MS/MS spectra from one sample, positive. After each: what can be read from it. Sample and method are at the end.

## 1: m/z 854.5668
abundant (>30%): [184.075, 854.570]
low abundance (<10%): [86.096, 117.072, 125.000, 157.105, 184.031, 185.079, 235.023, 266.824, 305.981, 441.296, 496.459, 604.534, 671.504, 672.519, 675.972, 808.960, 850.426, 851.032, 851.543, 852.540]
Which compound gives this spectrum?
Lipid PC 42:10 (C50H80NO8P, [M+H]+); chains and positions are not fixed. Estimated probability 0.94. RT 10.2 min.
Assigned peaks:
  125.000 C2H6O4P+
  854.570 C50H81NO8P+ precursor

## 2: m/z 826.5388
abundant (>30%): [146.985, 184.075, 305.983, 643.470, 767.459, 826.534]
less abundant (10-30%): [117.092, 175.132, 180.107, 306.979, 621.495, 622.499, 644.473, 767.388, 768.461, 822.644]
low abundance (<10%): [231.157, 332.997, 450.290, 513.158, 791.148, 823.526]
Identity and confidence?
Lipid PC 38:7 (C46H78NO8P, [M+Na]+); chains and positions are not fixed. This ion alone may not settle the call. Estimated probability 0.92. RT 10.2 min.
Assigned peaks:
  117.092 C6H13O2+
  146.985 C4H4O4P+
  768.461 C42H68NNaO8P+
  826.534 C46H78NNaO8P+ precursor

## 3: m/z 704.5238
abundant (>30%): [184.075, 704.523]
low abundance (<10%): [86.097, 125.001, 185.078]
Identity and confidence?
Likely formula C38H74NO8P ([M+H]+, ion C38H75NO8P+). Likely class: Glycerophospholipids. Estimated probability 0.96. RT 10.3 min.
Assigned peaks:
  125.001 C2H6O4P+
  184.075 C5H15NO4P+
  704.523 C38H75NO8P+ precursor

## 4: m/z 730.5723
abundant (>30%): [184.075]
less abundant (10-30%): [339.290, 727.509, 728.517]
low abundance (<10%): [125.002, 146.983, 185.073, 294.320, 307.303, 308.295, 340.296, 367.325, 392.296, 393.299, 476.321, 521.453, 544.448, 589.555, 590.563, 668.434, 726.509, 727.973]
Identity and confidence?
Ion formula C41H81NO7P+; adduct and structure open. Likely class: Glycerophospholipids. Estimated probability 0.91. RT 10.5 min.
Assigned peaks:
  184.075 C5H15NO4P+
  339.290 C21H39O3+
  367.325 C23H43O3+

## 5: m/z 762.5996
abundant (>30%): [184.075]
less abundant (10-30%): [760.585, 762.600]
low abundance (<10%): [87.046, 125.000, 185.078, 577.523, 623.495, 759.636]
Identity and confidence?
[M+H]+ of PC 34:0, C42H84NO8P (rule-based lipid annotation). RT 10.5 min.
Assigned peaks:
  184.075 C5H15NO4P+
  762.600 C42H85NO8P+ precursor

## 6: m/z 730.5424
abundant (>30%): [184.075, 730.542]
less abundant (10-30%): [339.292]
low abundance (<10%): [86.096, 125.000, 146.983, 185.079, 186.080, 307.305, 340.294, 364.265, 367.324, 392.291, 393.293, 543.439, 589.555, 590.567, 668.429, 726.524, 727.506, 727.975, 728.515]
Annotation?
Likely formula C40H76NO8P ([M+H]+, ion C40H77NO8P+). Likely class: Glycerophospholipids. Estimated probability 0.90. RT 10.6 min.
Assigned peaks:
  184.075 C5H15NO4P+
  339.292 C21H39O3+
  730.542 C40H77NO8P+ precursor

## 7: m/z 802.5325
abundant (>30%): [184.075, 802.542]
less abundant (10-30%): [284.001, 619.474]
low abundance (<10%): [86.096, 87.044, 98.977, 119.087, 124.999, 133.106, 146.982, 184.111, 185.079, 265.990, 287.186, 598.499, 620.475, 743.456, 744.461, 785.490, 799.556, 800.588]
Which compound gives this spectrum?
Ion formula C44H78NNaO8P+; adduct and structure open. Likely class: Glycerophospholipids. Estimated probability 0.94. RT 10.7 min.
Assigned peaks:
  86.096 C5H12N+
  119.087 C9H11+
  146.982 C2H5NaO4P+
  744.461 C40H68NNaO8P+
  802.542 C44H78NNaO8P+ precursor

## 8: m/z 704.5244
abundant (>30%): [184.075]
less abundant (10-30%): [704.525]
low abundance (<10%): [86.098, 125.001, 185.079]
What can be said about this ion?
Likely formula C38H74NO8P ([M+H]+, ion C38H75NO8P+). Likely class: Glycerophospholipids. Estimated probability 0.96. RT 10.9 min.
Assigned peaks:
  184.075 C5H15NO4P+
  704.525 C38H75NO8P+ precursor

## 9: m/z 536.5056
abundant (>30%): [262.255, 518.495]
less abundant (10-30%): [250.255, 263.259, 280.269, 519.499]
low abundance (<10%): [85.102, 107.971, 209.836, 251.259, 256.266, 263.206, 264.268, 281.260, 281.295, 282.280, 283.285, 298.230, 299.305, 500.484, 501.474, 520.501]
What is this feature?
Likely formula C34H65NO3 ([M+H]+, ion C34H66NO3+). Likely class: Sphingolipids. Estimated probability 0.99. RT 11.2 min.
Assigned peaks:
  250.255 C17H32N+
  262.255 C18H32N+
  282.280 C18H36NO+
  500.484 C34H62NO+
  518.495 C34H64NO2+

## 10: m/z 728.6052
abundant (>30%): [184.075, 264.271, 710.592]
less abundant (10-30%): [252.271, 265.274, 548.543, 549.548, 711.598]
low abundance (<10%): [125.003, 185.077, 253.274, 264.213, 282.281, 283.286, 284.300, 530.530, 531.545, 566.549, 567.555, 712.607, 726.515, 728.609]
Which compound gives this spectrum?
[M+H]+ of HexCer 18:1;O2/18:0, C42H81NO8 (rule-based lipid annotation). Double-bond positions are not determined. RT 11.5 min.
Assigned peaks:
  252.271 C17H34N+
  264.271 C18H34N+
  282.281 C18H36NO+
  530.530 C36H68NO+
  548.543 C36H70NO2+
  728.609 C42H82NO8+ precursor

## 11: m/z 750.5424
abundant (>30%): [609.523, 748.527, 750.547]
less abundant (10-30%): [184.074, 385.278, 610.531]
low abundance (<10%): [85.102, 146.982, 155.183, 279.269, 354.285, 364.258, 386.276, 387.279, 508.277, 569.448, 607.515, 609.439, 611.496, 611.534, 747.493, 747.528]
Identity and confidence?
Ion formula C43H77NO7P+; adduct and structure open. Likely class: Glycerophospholipids. Estimated probability 0.93. RT 11.6 min.
Assigned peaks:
  85.102 C6H13+
  184.074 C5H15NO4P+
  279.269 C19H35O+
  354.285 C24H36NO+
  609.439 C35H62O6P+
  750.547 C43H77NO7P+ precursor

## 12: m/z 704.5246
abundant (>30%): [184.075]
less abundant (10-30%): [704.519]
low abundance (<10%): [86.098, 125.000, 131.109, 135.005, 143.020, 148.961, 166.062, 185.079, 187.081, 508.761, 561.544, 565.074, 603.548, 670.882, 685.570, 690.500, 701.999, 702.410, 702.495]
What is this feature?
PC 30:1, C38H74NO8P, [M+H]+; phosphatidylcholine by its class-specific fragments. RT 11.6 min.
Assigned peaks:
  184.075 C5H15NO4P+

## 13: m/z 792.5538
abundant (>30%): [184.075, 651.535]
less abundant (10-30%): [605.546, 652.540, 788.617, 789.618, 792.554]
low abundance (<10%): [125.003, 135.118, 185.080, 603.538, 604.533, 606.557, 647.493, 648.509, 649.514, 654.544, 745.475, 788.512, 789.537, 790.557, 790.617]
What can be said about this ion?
Ion formula C45H79NO8P+; adduct and structure open. Likely class: Glycerophospholipids. Estimated probability 0.97. RT 11.9 min.
Assigned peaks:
  184.075 C5H15NO4P+
  792.554 C45H79NO8P+ precursor

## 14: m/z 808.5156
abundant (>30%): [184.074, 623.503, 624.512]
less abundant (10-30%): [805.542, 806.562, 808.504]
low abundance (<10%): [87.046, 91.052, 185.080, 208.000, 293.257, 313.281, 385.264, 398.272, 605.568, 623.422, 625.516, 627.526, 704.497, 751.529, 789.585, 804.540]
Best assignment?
[M+H]+ of PS 38:6, C44H74NO10P (rule-based lipid annotation). Sum composition; the individual chains are not resolved. RT 12.0 min.
Assigned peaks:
  87.046 C4H7O2+
  385.264 C21H37O6+
  605.568 C43H73O+

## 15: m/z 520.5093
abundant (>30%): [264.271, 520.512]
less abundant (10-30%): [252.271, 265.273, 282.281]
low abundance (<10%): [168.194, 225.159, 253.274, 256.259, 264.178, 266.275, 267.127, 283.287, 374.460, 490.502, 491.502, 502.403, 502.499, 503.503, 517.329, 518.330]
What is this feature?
Ion formula C34H66NO2+; adduct and structure open. Likely class: Sphingolipids. Estimated probability 1.00. RT 12.1 min.
Assigned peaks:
  252.271 C17H34N+
  264.271 C18H34N+
  282.281 C18H36NO+
  502.499 C34H64NO+
  520.512 C34H66NO2+ precursor

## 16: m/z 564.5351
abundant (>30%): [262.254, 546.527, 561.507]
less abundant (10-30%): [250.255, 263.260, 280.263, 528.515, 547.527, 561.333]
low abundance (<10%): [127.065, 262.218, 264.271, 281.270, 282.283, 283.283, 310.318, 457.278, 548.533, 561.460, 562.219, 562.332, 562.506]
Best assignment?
Likely formula C36H69NO3 ([M+H]+, ion C36H70NO3+). Likely class: Sphingolipids. Estimated probability 0.97. RT 12.2 min.
Assigned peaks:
  250.255 C17H32N+
  262.218 C17H28NO+
  262.254 C18H32N+
  264.271 C18H34N+
  280.263 C18H34NO+
  528.515 C36H66NO+
  546.527 C36H68NO2+

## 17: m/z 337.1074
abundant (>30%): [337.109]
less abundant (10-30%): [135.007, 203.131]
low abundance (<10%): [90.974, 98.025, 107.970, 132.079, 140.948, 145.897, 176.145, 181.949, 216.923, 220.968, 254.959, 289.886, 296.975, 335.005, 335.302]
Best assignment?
No confident match or formula. RT 13.8 min.

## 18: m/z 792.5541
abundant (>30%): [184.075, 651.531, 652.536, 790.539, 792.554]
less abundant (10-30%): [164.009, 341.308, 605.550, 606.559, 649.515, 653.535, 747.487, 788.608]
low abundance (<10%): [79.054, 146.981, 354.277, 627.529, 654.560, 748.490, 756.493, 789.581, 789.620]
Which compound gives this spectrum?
Ion formula C45H79NO8P+; adduct and structure open. Likely class: Glycerophospholipids. Estimated probability 0.98. RT 14.6 min.
Assigned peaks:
  79.054 C6H7+
  184.075 C5H15NO4P+
  341.308 C21H41O3+
  354.277 C17H41NO4P+
  748.490 C42H71NO8P+
  792.554 C45H79NO8P+ precursor

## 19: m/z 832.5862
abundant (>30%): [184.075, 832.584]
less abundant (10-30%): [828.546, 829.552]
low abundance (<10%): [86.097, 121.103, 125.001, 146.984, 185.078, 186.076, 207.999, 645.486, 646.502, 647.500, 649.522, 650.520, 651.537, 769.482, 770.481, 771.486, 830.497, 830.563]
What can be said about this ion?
Likely formula C48H82NO8P ([M+H]+, ion C48H83NO8P+). Likely class: Glycerophospholipids. Estimated probability 0.94. RT 14.7 min.
Assigned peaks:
  184.075 C5H15NO4P+
  645.486 C36H70O7P+
  646.502 C39H69NO4P+
  832.584 C48H83NO8P+ precursor

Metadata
Sample origin: Mus musculus
Mass spectrometer: Bruker impact HD (Q-TOF)
Preparation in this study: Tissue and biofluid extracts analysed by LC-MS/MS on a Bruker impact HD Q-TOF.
Treatment: saline (vehicle control)
Material: fetal brain
Time: embryonic day 17.5
Project: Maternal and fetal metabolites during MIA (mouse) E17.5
